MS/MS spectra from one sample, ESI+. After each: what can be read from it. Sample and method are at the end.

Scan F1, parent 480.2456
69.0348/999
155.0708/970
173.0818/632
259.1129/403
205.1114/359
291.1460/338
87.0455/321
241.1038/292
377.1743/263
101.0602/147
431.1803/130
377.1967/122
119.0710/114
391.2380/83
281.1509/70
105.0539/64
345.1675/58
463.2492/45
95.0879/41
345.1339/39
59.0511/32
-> Ion formula C21H38NO11+; adduct and structure open. Likely class: Carboxylic acids and derivatives. Estimated probability 0.99. Elutes at 282 s.
Annotated peaks: 345.1675 C20H25O5+ | 291.1460 C13H23O7+ | 259.1129 C19H15O+ | 173.0818 C8H13O4+ | 155.0708 C8H11O3+ | 119.0710 C5H11O3+ | 105.0539 C4H9O3+ | 101.0602 C5H9O2+ | 87.0455 C4H7O2+ | 69.0348 C4H5O+

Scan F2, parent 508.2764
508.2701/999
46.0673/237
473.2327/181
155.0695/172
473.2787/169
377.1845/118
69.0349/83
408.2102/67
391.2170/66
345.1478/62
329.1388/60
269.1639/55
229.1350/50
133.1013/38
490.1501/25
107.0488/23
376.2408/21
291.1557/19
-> Unknown. Elutes at 282 s.

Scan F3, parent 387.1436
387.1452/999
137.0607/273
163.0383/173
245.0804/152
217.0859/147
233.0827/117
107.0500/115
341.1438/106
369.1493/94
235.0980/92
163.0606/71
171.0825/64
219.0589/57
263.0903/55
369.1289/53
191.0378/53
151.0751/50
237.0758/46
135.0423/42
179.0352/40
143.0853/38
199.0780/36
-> C21H23O7+; most likely C21H22O7 as [M+H]+. No structure assigned. Likely class: Isoflavonoids. Estimated probability 0.94. Elutes at 291 s.
Annotated peaks: 387.1452 C21H23O7+ precursor | 263.0903 C14H15O5+ | 245.0804 C14H13O4+ | 237.0758 C12H13O5+ | 235.0980 C13H15O4+ | 233.0827 C13H13O4+ | 217.0859 C13H13O3+ | 179.0352 C9H7O4+ | 163.0606 C6H11O5+ | 163.0383 C9H7O3+ | 151.0751 C9H11O2+ | 143.0853 C11H11+ | 137.0607 C8H9O2+ | 107.0500 C7H7O+

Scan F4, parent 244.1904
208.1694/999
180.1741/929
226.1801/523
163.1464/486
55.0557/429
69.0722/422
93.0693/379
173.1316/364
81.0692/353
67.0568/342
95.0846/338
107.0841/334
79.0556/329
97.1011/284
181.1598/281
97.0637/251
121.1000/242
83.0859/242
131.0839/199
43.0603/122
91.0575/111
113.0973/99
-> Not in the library, but it fragments like Brassylic acid (O=C(O)CCCCCCCCCCCC(=O)O) offset by -0.9840 = +HN -O. 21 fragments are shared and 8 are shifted. So [M+H]+ of C13H25NO3. Suggests O replaced by NH (such as acid to amide). Treat the relationship as a lead only. Elutes at 293 s.
Annotated peaks: 226.1801 C13H24NO2+ loss of H2O | 208.1694 C13H22NO+ loss of 2 H2O | 181.1598 C12H21O+ loss of CH5NO2 | 180.1741 C12H22N+ loss of CH2O2 + H2O | 173.1316 C13H17+ loss of H9NO3 | 121.1000 C9H13+ | 107.0841 C8H11+ | 97.1011 C7H13+ | 97.0637 C6H9O+ | 95.0846 C7H11+ | 93.0693 C7H9+ | 83.0859 C6H11+ | 81.0692 C6H9+ | 79.0556 C6H7+ | 55.0557 C4H7+

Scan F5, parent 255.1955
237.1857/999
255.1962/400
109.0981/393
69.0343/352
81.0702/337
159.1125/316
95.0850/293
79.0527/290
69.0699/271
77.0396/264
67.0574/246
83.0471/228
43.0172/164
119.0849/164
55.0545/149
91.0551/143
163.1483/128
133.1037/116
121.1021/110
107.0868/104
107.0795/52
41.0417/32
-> C15H27O3+; most likely C15H26O3 as [M+H]+. No structure assigned. Estimated probability 0.94. Elutes at 294 s.
Annotated peaks: 255.1962 C15H27O3+ precursor | 237.1857 C15H25O2+ loss of H2O | 163.1483 C12H19+ loss of C3H8O3 | 121.1021 C9H13+ | 119.0849 C9H11+ | 107.0868 C8H11+ | 95.0850 C7H11+ | 91.0551 C7H7+ | 81.0702 C6H9+ | 79.0527 C6H7+ | 77.0396 C6H5+ | 69.0699 C5H9+ | 69.0343 C4H5O+ | 55.0545 C4H7+ | 43.0172 C2H3O+

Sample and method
Source given for the study: unidentified soil organisms
Instrument: TripleTOF 5600
Sample: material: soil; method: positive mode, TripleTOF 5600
Data set: Nitrogen deposition soil samples
